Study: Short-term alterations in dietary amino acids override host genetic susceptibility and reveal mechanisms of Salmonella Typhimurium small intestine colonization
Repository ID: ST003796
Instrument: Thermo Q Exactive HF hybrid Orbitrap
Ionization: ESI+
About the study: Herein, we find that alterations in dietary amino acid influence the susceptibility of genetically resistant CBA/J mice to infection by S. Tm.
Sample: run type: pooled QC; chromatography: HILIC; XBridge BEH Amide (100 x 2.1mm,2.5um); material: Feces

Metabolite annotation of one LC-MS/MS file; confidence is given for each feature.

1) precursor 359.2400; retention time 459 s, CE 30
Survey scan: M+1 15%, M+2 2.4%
m/z 60.0559 intensidad 58
m/z 70.0652 intensidad 235 [C4H8N+]
m/z 71.0492 intensidad 19 [C4H7O+]
m/z 86.0969 intensidad 48 [C5H12N+]
m/z 88.0761 intensidad 19 [C4H10NO+]
m/z 112.0869 intensidad 82 [C5H10N3+]
m/z 115.0867 intensidad 15 [C5H11N2O+]
m/z 129.1023 intensidad 10 [C6H13N2O+]
m/z 140.0819 intensidad 27 [C6H10N3O+]
m/z 157.1085 intensidad 45 [C6H13N4O+]
m/z 175.1188 intensidad 16 [C6H15N4O2+ loss of C9H16N2O2]
m/z 183.1494 intensidad 57 [C10H19N2O+ loss of C5H12N4O3]
m/z 203.1391 intensidad 18 [C9H19N2O3+ loss of C6H12N4O]
m/z 210.1602 intensidad 24 [C11H20N3O+ loss of C4H11N3O3]
m/z 211.1449 intensidad 12 [C11H19N2O2+ loss of C4H12N4O2]
m/z 225.1711 intensidad 148 [C11H21N4O+ loss of C4H10N2O3]
m/z 242.1977 intensidad 19 [C11H24N5O+ loss of C4H7NO3]
m/z 270.1924 intensidad 30 [C12H24N5O2+ loss of C3H7NO2]
m/z 271.1764 intensidad 41 [C12H23N4O3+ loss of C3H8N2O]
m/z 288.2029 intensidad 57 [C12H26N5O3+ loss of C3H5NO]
m/z 342.2137 intensidad 61 [C15H28N5O4+ loss of NH3]
m/z 359.2397 intensidad 1000 [C15H31N6O4+ precursor]
Ion C15H31N6O4+, likely [M+H]+ of C15H30N6O4; structure open. Likely class: Polypeptides. Confidence 0.97.
Structure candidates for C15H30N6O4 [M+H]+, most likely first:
  Arg-Leu-Ala, CC(C)CC(NC(=O)C(N)CCCN=C(N)N)C(=O)NC(C)C(=O)O 16%
  Arg-Ile-Ala, CCC(C)C(NC(=O)C(N)CCCN=C(N)N)C(=O)NC(C)C(=O)O 9%
  none of these 75%

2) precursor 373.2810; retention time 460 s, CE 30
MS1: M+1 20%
m/z 69.0700 intensidad 21
m/z 70.0652 intensidad 31 [C4H8N+]
m/z 84.0813 intensidad 151 [C5H10N+]
m/z 86.0969 intensidad 942 [C5H12N+]
m/z 110.0711 intensidad 47 [C5H8N3+]
m/z 129.1022 intensidad 172 [C6H13N2O+]
m/z 130.0863 intensidad 244 [C6H12NO2+]
m/z 147.1129 intensidad 645 [C6H15N2O2+]
m/z 181.1086 intensidad 23
m/z 192.0765 intensidad 26
m/z 199.1806 intensidad 337 [C11H23N2O+ loss of C7H14N2O3]
m/z 209.1034 intensidad 93
m/z 227.1754 intensidad 140 [C12H23N2O2+ loss of C6H14N2O2]
m/z 242.1863 intensidad 19 [C12H24N3O2+ loss of C6H13NO2]
m/z 260.1970 intensidad 161 [C12H26N3O3+ loss of C6H11NO]
m/z 373.2812 intensidad 1000 [C18H37N4O4+ precursor]
[M+H]+ of isoleucylisoleucyllysine (C18H36N4O4); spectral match. CCC(C)C(N)C(=O)NC(C(=O)NC(CCCCN)C(=O)O)C(C)CC Regioisomers cannot be ruled out by MS2. (Organic Polymers > Polypeptides)

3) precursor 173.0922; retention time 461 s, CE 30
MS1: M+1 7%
m/z 70.0652 intensidad 292 [C4H8N+ loss of C3H5NO3]
m/z 74.0601 intensidad 29
m/z 116.0706 intensidad 1000 [C5H10NO2+ loss of C2H3NO]
m/z 127.0867 intensidad 84 [C6H11N2O+ loss of CH2O2]
m/z 173.0924 intensidad 237 [C7H13N2O3+ precursor]
[M+H]+ of C7H12N2O3: Glycyl-L-proline, NCC(=O)N1CCCC1C(=O)O, or an isomer much like it. Likely class: Carboxylic acids and derivatives. Confidence 0.90.
Structure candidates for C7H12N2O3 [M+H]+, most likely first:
  Glycyl-L-proline, NCC(=O)N1CCCC1C(=O)O 90%
  none of these 10%

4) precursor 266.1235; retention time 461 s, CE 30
m/z 60.0811 intensidad 20
m/z 85.0289 intensidad 22
m/z 86.0606 intensidad 30
m/z 87.0445 intensidad 48 [C4H7O2+ loss of C6H13NO5]
m/z 97.0286 intensidad 31
m/z 98.0604 intensidad 48 [C5H8NO+ loss of C5H12O6]
m/z 104.1071 intensidad 1000 [C5H14NO+ loss of C5H6O6]
m/z 116.0707 intensidad 32
m/z 182.0815 intensidad 38
m/z 230.1027 intensidad 82 [C10H16NO5+ loss of 2 H2O]
m/z 248.1130 intensidad 385 [C10H18NO6+ loss of H2O]
m/z 266.1252 intensidad 109 [C10H20NO7+ precursor]
Ion C10H20NO7+, likely [M+H]+ of C10H19NO7; structure open. Confidence 0.98.
Structure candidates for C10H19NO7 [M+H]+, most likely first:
  1-[(3-carboxypropyl)amino]-1-deoxy-fructofuranose, O=C(O)CCCNCC1(O)OC(CO)C(O)C1O 18%
  O=C(O)CCCNCC1(O)OCC(O)C(O)C1O 6%
  none of these 76%

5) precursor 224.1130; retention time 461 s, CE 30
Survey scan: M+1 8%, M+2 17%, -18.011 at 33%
m/z 62.0603 intensidad 69 [C2H8NO+ loss of C6H10O5]
m/z 74.0600 intensidad 179 [C3H8NO+ loss of C5H10O5]
m/z 86.0605 intensidad 278 [C4H8NO+ loss of C4H10O5]
m/z 97.0286 intensidad 72 [C5H5O2+ loss of C3H13NO4]
m/z 98.0604 intensidad 27 [C5H8NO+ loss of C3H10O5]
m/z 126.0551 intensidad 35 [C6H8NO2+ loss of C2H10O4]
m/z 127.0384 intensidad 20 [C6H7O3+ loss of C2H11NO3]
m/z 128.0708 intensidad 63 [C6H10NO2+ loss of C2H8O4]
m/z 140.0709 intensidad 38 [C7H10NO2+ loss of CH8O4]
m/z 158.0814 intensidad 149 [C7H12NO3+ loss of CH6O3]
m/z 170.0818 intensidad 49 [C8H12NO3+ loss of 3 H2O]
m/z 188.0919 intensidad 474 [C8H14NO4+ loss of 2 H2O]
m/z 206.1025 intensidad 1000 [C8H16NO5+ loss of H2O]
m/z 224.1131 intensidad 153 [C8H18NO6+ precursor]
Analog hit: a known compound | CC(NC(C=O)C(O)C(O)C(O)CO)C(O)O | [M+H]+ | delta -30.0106 | -CH2O. Formula C8H17NO6, [M+H]+.

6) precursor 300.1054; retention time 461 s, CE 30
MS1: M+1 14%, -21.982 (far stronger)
m/z 70.0652 intensidad 60 [C4H8N+]
m/z 83.0106 intensidad 8 [C2H4NaO2+]
m/z 84.0813 intensidad 13 [C5H10N+]
m/z 113.0208 intensidad 43 [C3H6NaO3+ loss of C8H13NO4]
m/z 116.0705 intensidad 10 [C5H10NO2+ loss of C6H9NaO5]
m/z 136.0736 intensidad 11 [C6H11NNaO+ loss of C5H8O6]
m/z 138.0527 intensidad 85 [C5H9NNaO2+ loss of C6H10O5]
m/z 143.0319 intensidad 32 [C4H8NaO4+ loss of C7H11NO3]
m/z 148.0733 intensidad 16 [C7H11NNaO+ loss of C4H8O6]
m/z 150.0525 intensidad 12 [C6H9NNaO2+ loss of C5H10O5]
m/z 157.0974 intensidad 7
m/z 167.0315 intensidad 8 [C6H8NaO4+ loss of C5H11NO3]
m/z 173.0419 intensidad 18 [C5H10NaO5+ loss of C6H9NO2]
m/z 180.0634 intensidad 39 [C7H11NNaO3+ loss of C4H8O4]
m/z 185.0418 intensidad 9 [C6H10NaO5+ loss of C5H9NO2]
m/z 185.0926 intensidad 13
m/z 203.1027 intensidad 36
m/z 210.0737 intensidad 23 [C8H13NNaO4+ loss of C3H6O3]
m/z 220.0941 intensidad 13 [C10H15NNaO3+ loss of CH4O4]
m/z 238.1051 intensidad 24 [C10H17NNaO4+ loss of CH2O3]
m/z 282.0950 intensidad 25 [C11H17NNaO6+ loss of H2O]
m/z 300.1053 intensidad 1000 [C11H19NNaO7+ precursor]
Ion C11H19NNaO7+, likely [M+Na]+ of C11H19NO7; structure open. Likely class: Carboxylic acids and derivatives. Confidence 0.99.
Structure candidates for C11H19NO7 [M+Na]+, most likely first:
  O=C(CN1CCCC1C(=O)O)C(O)C(O)C(O)CO 11%
  O=C(O)C1CCCN1C1C(O)OC(CO)C(O)C1O 9%
  N-(1-Deoxy-1-fructosyl)proline, O=C(O)C1CCCN1CC1(O)OC(CO)C(O)C1O 4%
  O=C(O)C1CCCN1C1(CO)OC(CO)C(O)C1O 4%
  none of these 72%

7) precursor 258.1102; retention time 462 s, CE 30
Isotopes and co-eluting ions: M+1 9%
m/z 60.0810 intensidad 34 [C3H10N+ loss of C5H11O6P]
m/z 86.0969 intensidad 82 [C5H12N+ loss of C3H9O6P]
m/z 104.1071 intensidad 1000 [C5H14NO+ loss of C3H7O5P]
m/z 125.0001 intensidad 69 [C2H6O4P+ loss of C6H15NO2]
m/z 184.0735 intensidad 104 [C5H15NO4P+ loss of C3H6O2]
m/z 258.1102 intensidad 344 [C8H21NO6P+ precursor]
[M]+ of Glycero-3-phosphocholine (C8H21NO6P); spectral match. C[N+](C)(C)CCOP(=O)(O)OCC(O)CO. Compound class: Glycerophospholipids.

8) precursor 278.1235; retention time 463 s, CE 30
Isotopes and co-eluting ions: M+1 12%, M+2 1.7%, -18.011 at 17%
m/z 70.0652 intensidad 42 [C4H8N+]
m/z 116.0706 intensidad 116 [C5H10NO2+ loss of C6H10O5]
m/z 128.0706 intensidad 170 [C6H10NO2+ loss of C5H10O5]
m/z 214.1075 intensidad 90 [C10H16NO4+ loss of CH2O2 + H2O]
m/z 232.1181 intensidad 130 [C10H18NO5+ loss of CH2O2]
m/z 242.1023 intensidad 309 [C11H16NO5+ loss of 2 H2O]
m/z 260.1129 intensidad 1000 [C11H18NO6+ loss of H2O]
m/z 278.1235 intensidad 111 [C11H20NO7+ precursor]
Ion C11H20NO7+, likely [M+H]+ of C11H19NO7; structure open. Likely class: Carboxylic acids and derivatives. Confidence 0.99.
Structure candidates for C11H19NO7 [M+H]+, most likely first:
  N-(1-Deoxy-1-fructosyl)proline, O=C(O)C1CCCN1CC1(O)OC(CO)C(O)C1O 14%
  O=C(O)C1CCCN1CC1(O)OCC(O)C(O)C1O 14%
  O=C(OCC1OC(O)C(O)C(O)C1O)C1CCCN1 4%
  O=CC(O)C(O)C(O)C(O)CN1CCCC1C(=O)O (in silico) 4%
  none of these 64%

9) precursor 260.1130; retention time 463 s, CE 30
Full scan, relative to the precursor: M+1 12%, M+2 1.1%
m/z 69.0336 intensidad 10
m/z 70.0652 intensidad 84 [C4H8N+ loss of C7H10O6]
m/z 81.0341 intensidad 19
m/z 84.0813 intensidad 11
m/z 97.0287 intensidad 32 [C5H5O2+ loss of C6H13NO4]
m/z 99.0441 intensidad 13
m/z 100.0759 intensidad 35 [C5H10NO+ loss of C6H8O5]
m/z 112.0758 intensidad 12
m/z 116.0706 intensidad 141 [C5H10NO2+ loss of C6H8O4]
m/z 127.0389 intensidad 19
m/z 128.0707 intensidad 257 [C6H10NO2+ loss of C5H8O4]
m/z 154.0867 intensidad 11
m/z 180.1022 intensidad 11
m/z 196.0970 intensidad 36 [C10H14NO3+ loss of CH2O2 + H2O]
m/z 198.1128 intensidad 13
m/z 214.1076 intensidad 165 [C10H16NO4+ loss of CH2O2]
m/z 232.1182 intensidad 176 [C10H18NO5+ loss of CO]
m/z 242.1024 intensidad 491 [C11H16NO5+ loss of H2O]
m/z 260.1129 intensidad 1000 [C11H18NO6+ precursor]
Ion formula C11H18NO6+; adduct and structure open. Likely class: Carboxylic acids and derivatives. Confidence 1.00.

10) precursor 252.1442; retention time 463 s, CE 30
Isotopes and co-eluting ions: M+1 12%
m/z 60.0810 intensidad 16
m/z 84.0814 intensidad 29 [C5H10N+ loss of C5H12O6]
m/z 86.0969 intensidad 26
m/z 104.1071 intensidad 710 [C5H14NO+ loss of C5H8O5]
m/z 130.0863 intensidad 17
m/z 132.1021 intensidad 136 [C6H14NO2+ loss of C4H8O4]
m/z 252.1443 intensidad 1000 [C10H22NO6+ precursor]
Ion formula probably C10H22NO6+. Confidence 0.80.

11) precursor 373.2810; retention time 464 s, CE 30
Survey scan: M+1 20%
m/z 69.0697 intensidad 23
m/z 70.0653 intensidad 32 [C4H8N+]
m/z 84.0814 intensidad 145 [C5H10N+]
m/z 86.0969 intensidad 903 [C5H12N+]
m/z 110.0713 intensidad 18 [C5H8N3+]
m/z 129.1023 intensidad 181 [C6H13N2O+]
m/z 130.0865 intensidad 228 [C6H12NO2+]
m/z 147.0767 intensidad 27
m/z 147.1130 intensidad 639 [C6H15N2O2+]
m/z 199.1808 intensidad 301 [C11H23N2O+ loss of C7H14N2O3]
m/z 227.1756 intensidad 128 [C12H23N2O2+ loss of C6H14N2O2]
m/z 242.1872 intensidad 21 [C12H24N3O2+ loss of C6H13NO2]
m/z 260.1971 intensidad 138 [C12H26N3O3+ loss of C6H11NO]
m/z 373.2812 intensidad 1000 [C18H37N4O4+ precursor]
Neutral formula C18H36N4O4 ([M+H]+); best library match isoleucylisoleucyllysine, SMILES CCC(C)C(N)C(=O)NC(C(=O)NC(CCCCN)C(=O)O)C(C)CC. No standard was run, so an isomer is possible. Belongs to Organic Polymers / Polypeptides.

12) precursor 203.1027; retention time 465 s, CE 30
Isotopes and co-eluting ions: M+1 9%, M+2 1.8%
m/z 60.0446 intensidad 68 [C2H6NO+ loss of C6H9NO3]
m/z 70.0652 intensidad 1000 [C4H8N+ loss of C4H7NO4]
m/z 116.0706 intensidad 209 [C5H10NO2+ loss of C3H5NO2]
m/z 157.0974 intensidad 23
m/z 185.0924 intensidad 22
m/z 203.1027 intensidad 350 [C8H15N2O4+ precursor]
Ion formula C8H15N2O4+; adduct and structure open. Likely class: Carboxylic acids and derivatives. Confidence 1.00.

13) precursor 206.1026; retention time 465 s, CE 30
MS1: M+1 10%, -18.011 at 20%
m/z 56.0498 intensidad 45 [C3H6N+ loss of C5H10O5]
m/z 62.0603 intensidad 114 [C2H8NO+ loss of C6H8O4]
m/z 73.0284 intensidad 55 [C3H5O2+ loss of C5H11NO3]
m/z 74.0600 intensidad 356 [C3H8NO+ loss of C5H8O4]
m/z 85.0288 intensidad 36 [C4H5O2+ loss of C4H11NO3]
m/z 86.0605 intensidad 556 [C4H8NO+ loss of C4H8O4]
m/z 97.0287 intensidad 178 [C5H5O2+ loss of C3H11NO3]
m/z 98.0604 intensidad 66 [C5H8NO+ loss of C3H8O4]
m/z 100.0761 intensidad 31 [C5H10NO+ loss of C3H6O4]
m/z 103.0393 intensidad 62 [C4H7O3+ loss of C4H9NO2]
m/z 116.0706 intensidad 31 [C5H10NO2+ loss of C3H6O3]
m/z 126.0550 intensidad 88 [C6H8NO2+ loss of C2H8O3]
m/z 127.0391 intensidad 42 [C6H7O3+ loss of C2H9NO2]
m/z 128.0707 intensidad 131 [C6H10NO2+ loss of C2H6O3]
m/z 140.0705 intensidad 50 [C7H10NO2+ loss of CH6O3]
m/z 142.0861 intensidad 30 [C7H12NO2+ loss of CH2O2 + H2O]
m/z 152.0709 intensidad 32 [C8H10NO2+ loss of 3 H2O]
m/z 158.0813 intensidad 214 [C7H12NO3+ loss of CH4O2]
m/z 160.0971 intensidad 27 [C7H14NO3+ loss of CH2O2]
m/z 170.0812 intensidad 89 [C8H12NO3+ loss of 2 H2O]
m/z 188.0919 intensidad 631 [C8H14NO4+ loss of H2O]
m/z 206.1025 intensidad 1000 [C8H16NO5+ precursor]
Ion formula C8H16NO5+; adduct and structure open. Likely class: Organooxygen compounds. Confidence 0.99.

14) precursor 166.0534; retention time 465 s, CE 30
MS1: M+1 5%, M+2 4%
m/z 56.0498 intensidad 295 [C3H6N+ loss of C2H6O3S]
m/z 74.0237 intensidad 1000 [C2H4NO2+ loss of C3H8OS]
m/z 74.0601 intensidad 22 [C3H8NO+ loss of C2H4O2S]
m/z 75.0265 intensidad 224
m/z 102.0551 intensidad 181 [C4H8NO2+ loss of CH4OS]
m/z 120.0807 intensidad 26
m/z 149.0269 intensidad 170 [C5H9O3S+ loss of NH3]
m/z 166.0535 intensidad 127 [C5H12NO3S+ precursor]
[M+H]+, C5H11NO3S, C(N)(CCS(C)=O)C(=O)O, Methionine sulfoxide [level 2] Regioisomers cannot be ruled out by MS2. Class: Organic acids and derivatives > Carboxylic acids and derivatives.

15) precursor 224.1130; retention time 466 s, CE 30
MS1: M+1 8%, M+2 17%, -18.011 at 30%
m/z 62.0603 intensidad 86 [C2H8NO+ loss of C6H10O5]
m/z 74.0601 intensidad 189 [C3H8NO+ loss of C5H10O5]
m/z 86.0605 intensidad 271 [C4H8NO+ loss of C4H10O5]
m/z 97.0287 intensidad 83 [C5H5O2+ loss of C3H13NO4]
m/z 98.0602 intensidad 29 [C5H8NO+ loss of C3H10O5]
m/z 126.0550 intensidad 28 [C6H8NO2+ loss of C2H10O4]
m/z 127.0388 intensidad 21 [C6H7O3+ loss of C2H11NO3]
m/z 128.0707 intensidad 59 [C6H10NO2+ loss of C2H8O4]
m/z 140.0707 intensidad 25 [C7H10NO2+ loss of CH8O4]
m/z 158.0814 intensidad 137 [C7H12NO3+ loss of CH6O3]
m/z 170.0814 intensidad 42 [C8H12NO3+ loss of 3 H2O]
m/z 188.0919 intensidad 462 [C8H14NO4+ loss of 2 H2O]
m/z 206.1026 intensidad 1000 [C8H16NO5+ loss of H2O]
m/z 224.1133 intensidad 134 [C8H18NO6+ precursor]
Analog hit: a known compound | CC(NC(C=O)C(O)C(O)C(O)CO)C(O)O | [M+H]+ | delta -30.0106 | -CH2O. Formula C8H17NO6, [M+H]+.

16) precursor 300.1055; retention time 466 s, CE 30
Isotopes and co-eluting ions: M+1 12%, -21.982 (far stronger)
m/z 70.0652 intensidad 57 [C4H8N+]
m/z 84.0813 intensidad 12 [C5H10N+]
m/z 86.0965 intensidad 11 [C5H12N+]
m/z 113.0209 intensidad 42 [C3H6NaO3+ loss of C8H13NO4]
m/z 136.0733 intensidad 9 [C6H11NNaO+ loss of C5H8O6]
m/z 138.0527 intensidad 80 [C5H9NNaO2+ loss of C6H10O5]
m/z 143.0319 intensidad 30 [C4H8NaO4+ loss of C7H11NO3]
m/z 148.0738 intensidad 13 [C7H11NNaO+ loss of C4H8O6]
m/z 150.0527 intensidad 11 [C6H9NNaO2+ loss of C5H10O5]
m/z 167.0315 intensidad 8 [C6H8NaO4+ loss of C5H11NO3]
m/z 173.0424 intensidad 18 [C5H10NaO5+ loss of C6H9NO2]
m/z 178.0839 intensidad 8 [C8H13NNaO2+ loss of C3H6O5]
m/z 180.0630 intensidad 36 [C7H11NNaO3+ loss of C4H8O4]
m/z 185.0421 intensidad 8 [C6H10NaO5+ loss of C5H9NO2]
m/z 185.0925 intensidad 11
m/z 203.1027 intensidad 34
m/z 210.0737 intensidad 19 [C8H13NNaO4+ loss of C3H6O3]
m/z 220.0945 intensidad 16 [C10H15NNaO3+ loss of CH4O4]
m/z 238.1052 intensidad 20 [C10H17NNaO4+ loss of CH2O3]
m/z 246.0065 intensidad 12
m/z 282.0947 intensidad 23 [C11H17NNaO6+ loss of H2O]
m/z 300.1054 intensidad 1000 [C11H19NNaO7+ precursor]
Ion C11H19NNaO7+, likely [M+Na]+ of C11H19NO7; structure open. Likely class: Carboxylic acids and derivatives. Confidence 0.99.
Structure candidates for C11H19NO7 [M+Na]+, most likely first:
  O=C(CN1CCCC1C(=O)O)C(O)C(O)C(O)CO 11%
  O=C(O)C1CCCN1C1C(O)OC(CO)C(O)C1O 9%
  N-(1-Deoxy-1-fructosyl)proline, O=C(O)C1CCCN1CC1(O)OC(CO)C(O)C1O 4%
  O=C(O)C1CCCN1C1(CO)OC(CO)C(O)C1O 4%
  none of these 72%

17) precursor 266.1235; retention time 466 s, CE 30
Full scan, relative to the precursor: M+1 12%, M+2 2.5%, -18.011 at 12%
m/z 86.0605 intensidad 68 [C4H8NO+ loss of C6H12O6]
m/z 87.0445 intensidad 67
m/z 97.0286 intensidad 43 [C5H5O2+ loss of C5H15NO5]
m/z 98.0603 intensidad 107 [C5H8NO+ loss of C5H12O6]
m/z 104.0707 intensidad 44 [C4H10NO2+ loss of C6H10O5]
m/z 104.1071 intensidad 56
m/z 116.0706 intensidad 72 [C5H10NO2+ loss of C5H10O5]
m/z 128.0707 intensidad 30 [C6H10NO2+ loss of C4H10O5]
m/z 137.1076 intensidad 67
m/z 182.0814 intensidad 86 [C9H12NO3+ loss of CH8O4]
m/z 194.0818 intensidad 30 [C10H12NO3+ loss of H8O4]
m/z 212.0916 intensidad 30 [C10H14NO4+ loss of 3 H2O]
m/z 230.1024 intensidad 191 [C10H16NO5+ loss of 2 H2O]
m/z 248.1129 intensidad 1000 [C10H18NO6+ loss of H2O]
m/z 266.1229 intensidad 230 [C10H20NO7+ precursor]
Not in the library, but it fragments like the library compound (O=CC(NCC(O)CO)C(O)C(O)C(O)CO) offset by +12.0000 = +C. That gives C10H19NO7 ([M+H]+). The link is tentative.

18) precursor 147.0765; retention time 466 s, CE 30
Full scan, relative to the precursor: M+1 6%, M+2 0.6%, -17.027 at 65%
m/z 84.0449 intensidad 1000 [C4H6NO+ loss of CH5NO2]
m/z 90.0552 intensidad 36
m/z 101.0711 intensidad 58 [C4H9N2O+ loss of CH2O2]
m/z 102.0551 intensidad 35
m/z 130.0500 intensidad 660 [C5H8NO3+ loss of NH3]
m/z 147.0765 intensidad 38 [C5H11N2O3+ precursor]
Best structure, with high confidence: Glutamine, NC(=O)CCC(N)C(=O)O (C5H10N2O3, [M+H]+). Likely class: Carboxylic acids and derivatives. Confidence 0.91.
Structure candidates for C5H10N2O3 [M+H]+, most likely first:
  Glutamine, NC(=O)CCC(N)C(=O)O 91%
  none of these 9%

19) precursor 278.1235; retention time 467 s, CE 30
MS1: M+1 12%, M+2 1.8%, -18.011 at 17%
m/z 70.0653 intensidad 42 [C4H8N+]
m/z 116.0707 intensidad 96 [C5H10NO2+ loss of C6H10O5]
m/z 128.0706 intensidad 184 [C6H10NO2+ loss of C5H10O5]
m/z 214.1076 intensidad 100 [C10H16NO4+ loss of CH2O2 + H2O]
m/z 232.1182 intensidad 127 [C10H18NO5+ loss of CH2O2]
m/z 242.1024 intensidad 284 [C11H16NO5+ loss of 2 H2O]
m/z 260.1130 intensidad 1000 [C11H18NO6+ loss of H2O]
m/z 278.1233 intensidad 94 [C11H20NO7+ precursor]
Ion C11H20NO7+, likely [M+H]+ of C11H19NO7; structure open. Likely class: Carboxylic acids and derivatives. Confidence 0.99.
Structure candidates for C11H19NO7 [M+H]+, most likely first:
  N-(1-Deoxy-1-fructosyl)proline, O=C(O)C1CCCN1CC1(O)OC(CO)C(O)C1O 14%
  O=C(O)C1CCCN1CC1(O)OCC(O)C(O)C1O 14%
  O=C(OCC1OC(O)C(O)C(O)C1O)C1CCCN1 4%
  O=CC(O)C(O)C(O)C(O)CN1CCCC1C(=O)O (in silico) 4%
  none of these 64%

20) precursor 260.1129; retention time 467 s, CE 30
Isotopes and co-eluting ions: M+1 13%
m/z 70.0652 intensidad 88 [C4H8N+ loss of C7H10O6]
m/z 81.0340 intensidad 20 [C5H5O+ loss of C6H13NO5]
m/z 84.0813 intensidad 12
m/z 85.0292 intensidad 10
m/z 97.0287 intensidad 31 [C5H5O2+ loss of C6H13NO4]
m/z 99.0441 intensidad 13
m/z 100.0759 intensidad 44 [C5H10NO+ loss of C6H8O5]
m/z 112.0756 intensidad 17
m/z 116.0706 intensidad 148 [C5H10NO2+ loss of C6H8O4]
m/z 127.0391 intensidad 18
m/z 128.0706 intensidad 263 [C6H10NO2+ loss of C5H8O4]
m/z 154.0871 intensidad 13
m/z 178.0864 intensidad 10
m/z 180.1023 intensidad 13
m/z 196.0970 intensidad 42 [C10H14NO3+ loss of CH2O2 + H2O]
m/z 198.1124 intensidad 12
m/z 214.1075 intensidad 177 [C10H16NO4+ loss of CH2O2]
m/z 224.0919 intensidad 10
m/z 232.1181 intensidad 187 [C10H18NO5+ loss of CO]
m/z 242.1024 intensidad 492 [C11H16NO5+ loss of H2O]
m/z 260.1129 intensidad 1000 [C11H18NO6+ precursor]
Ion formula C11H18NO6+; adduct and structure open. Likely class: Carboxylic acids and derivatives. Confidence 1.00.

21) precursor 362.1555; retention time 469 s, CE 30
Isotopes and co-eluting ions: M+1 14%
m/z 70.0290 intensidad 189 [C3H4NO+]
m/z 70.0652 intensidad 960 [C4H8N+]
m/z 72.0808 intensidad 432 [C4H10N+]
m/z 84.0448 intensidad 253 [C4H6NO+]
m/z 86.0968 intensidad 681 [C5H12N+]
m/z 88.0397 intensidad 292 [C3H6NO2+]
m/z 102.0551 intensidad 480 [C4H8NO2+]
m/z 118.0863 intensidad 174 [C5H12NO2+]
m/z 130.0499 intensidad 217 [C5H8NO3+]
m/z 132.1020 intensidad 265 [C6H14NO2+]
m/z 158.0452 intensidad 177 [C6H8NO4+]
m/z 175.1193 intensidad 158
m/z 182.0453 intensidad 177 [C8H8NO4+ loss of C6H16N2O4]
m/z 185.0554 intensidad 313 [C7H9N2O4+ loss of C7H15NO4]
m/z 187.1080 intensidad 235 [C8H15N2O3+ loss of C6H9NO5]
m/z 201.1235 intensidad 203 [C9H17N2O3+ loss of C5H7NO5]
m/z 217.0821 intensidad 701 [C8H13N2O5+ loss of C6H11NO3]
m/z 229.1173 intensidad 179
m/z 231.0613 intensidad 502 [C8H11N2O6+ loss of C6H13NO2]
m/z 245.0766 intensidad 1000 [C9H13N2O6+ loss of C5H11NO2]
m/z 326.7108 intensidad 582
m/z 362.1511 intensidad 188
Ion C14H24N3O8+, likely [M+H]+ of C14H23N3O8; structure open. Confidence 0.99.
Structure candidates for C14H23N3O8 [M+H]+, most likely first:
  Asp-Asp-Ile, CCC(C)C(NC(=O)C(CC(=O)O)NC(=O)C(N)CC(=O)O)C(=O)O 11%
  Asp-Asp-Leu, CC(C)CC(NC(=O)C(CC(=O)O)NC(=O)C(N)CC(=O)O)C(=O)O 9%
  none of these 80%

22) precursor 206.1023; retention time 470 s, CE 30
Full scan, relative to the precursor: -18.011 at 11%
m/z 56.0498 intensidad 61 [C3H6N+ loss of C5H10O5]
m/z 62.0602 intensidad 137 [C2H8NO+ loss of C6H8O4]
m/z 73.0284 intensidad 38 [C3H5O2+ loss of C5H11NO3]
m/z 74.0600 intensidad 386 [C3H8NO+ loss of C5H8O4]
m/z 85.0288 intensidad 27 [C4H5O2+ loss of C4H11NO3]
m/z 86.0605 intensidad 559 [C4H8NO+ loss of C4H8O4]
m/z 97.0286 intensidad 188 [C5H5O2+ loss of C3H11NO3]
m/z 98.0604 intensidad 79 [C5H8NO+ loss of C3H8O4]
m/z 100.0758 intensidad 34 [C5H10NO+ loss of C3H6O4]
m/z 103.0390 intensidad 72 [C4H7O3+ loss of C4H9NO2]
m/z 116.0705 intensidad 23
m/z 126.0550 intensidad 84 [C6H8NO2+ loss of C2H8O3]
m/z 127.0390 intensidad 42 [C6H7O3+ loss of C2H9NO2]
m/z 128.0708 intensidad 121 [C6H10NO2+ loss of C2H6O3]
m/z 140.0706 intensidad 53 [C7H10NO2+ loss of CH6O3]
m/z 142.0862 intensidad 32 [C7H12NO2+ loss of CH2O2 + H2O]
m/z 143.0576 intensidad 26
m/z 152.0706 intensidad 23
m/z 158.0813 intensidad 259 [C7H12NO3+ loss of CH4O2]
m/z 170.0814 intensidad 98 [C8H12NO3+ loss of 2 H2O]
m/z 188.0919 intensidad 649 [C8H14NO4+ loss of H2O]
m/z 206.1024 intensidad 1000 [C8H16NO5+ precursor]
Ion formula C8H16NO5+; adduct and structure open. Likely class: Organooxygen compounds. Confidence 0.99.

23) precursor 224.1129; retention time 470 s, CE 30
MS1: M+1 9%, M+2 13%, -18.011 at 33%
m/z 56.0497 intensidad 23
m/z 62.0602 intensidad 77 [C2H8NO+ loss of C6H10O5]
m/z 74.0600 intensidad 170 [C3H8NO+ loss of C5H10O5]
m/z 86.0605 intensidad 278 [C4H8NO+ loss of C4H10O5]
m/z 97.0286 intensidad 76 [C5H5O2+ loss of C3H13NO4]
m/z 98.0602 intensidad 29 [C5H8NO+ loss of C3H10O5]
m/z 103.0390 intensidad 21 [C4H7O3+ loss of C4H11NO3]
m/z 126.0549 intensidad 28 [C6H8NO2+ loss of C2H10O4]
m/z 127.0393 intensidad 25 [C6H7O3+ loss of C2H11NO3]
m/z 128.0706 intensidad 65 [C6H10NO2+ loss of C2H8O4]
m/z 140.0709 intensidad 29 [C7H10NO2+ loss of CH8O4]
m/z 158.0812 intensidad 135 [C7H12NO3+ loss of CH6O3]
m/z 170.0818 intensidad 41 [C8H12NO3+ loss of 3 H2O]
m/z 188.0918 intensidad 417 [C8H14NO4+ loss of 2 H2O]
m/z 206.1024 intensidad 1000 [C8H16NO5+ loss of H2O]
m/z 224.1130 intensidad 137 [C8H18NO6+ precursor]
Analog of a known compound (CC(NC(C=O)C(O)C(O)C(O)CO)C(O)O); mass difference -30.0106, -CH2O. So [M+H]+ of C8H17NO6.

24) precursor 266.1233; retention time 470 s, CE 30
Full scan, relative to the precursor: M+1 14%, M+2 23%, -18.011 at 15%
m/z 86.0605 intensidad 71 [C4H8NO+ loss of C6H12O6]
m/z 87.0445 intensidad 75
m/z 97.0286 intensidad 41 [C5H5O2+ loss of C5H15NO5]
m/z 98.0603 intensidad 117 [C5H8NO+ loss of C5H12O6]
m/z 104.0708 intensidad 44 [C4H10NO2+ loss of C6H10O5]
m/z 116.0706 intensidad 81 [C5H10NO2+ loss of C5H10O5]
m/z 128.0706 intensidad 31 [C6H10NO2+ loss of C4H10O5]
m/z 137.1075 intensidad 21
m/z 182.0813 intensidad 78 [C9H12NO3+ loss of CH8O4]
m/z 194.0813 intensidad 41 [C10H12NO3+ loss of H8O4]
m/z 212.0918 intensidad 33 [C10H14NO4+ loss of 3 H2O]
m/z 230.1024 intensidad 203 [C10H16NO5+ loss of 2 H2O]
m/z 248.1129 intensidad 1000 [C10H18NO6+ loss of H2O]
m/z 266.1232 intensidad 261 [C10H20NO7+ precursor]
Level 3: related to the [M+H]+ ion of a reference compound, O=CC(NCC(O)CO)C(O)C(O)C(O)CO, with +C (+12.0000 Da). Likely C10H19NO7, observed as [M+H]+. The formula is firmer than the structure.

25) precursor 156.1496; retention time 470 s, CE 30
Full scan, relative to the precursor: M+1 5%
m/z 72.0808 intensidad 853 [C4H10N+ loss of C4H8N2]
m/z 85.0765 intensidad 1000 [C4H9N2+ loss of C4H9N]
m/z 110.0713 intensidad 68
m/z 156.1497 intensidad 471 [C8H18N3+ precursor]
Ion C8H18N3+, likely [M+H]+ of C8H17N3; structure open. Confidence 0.96.
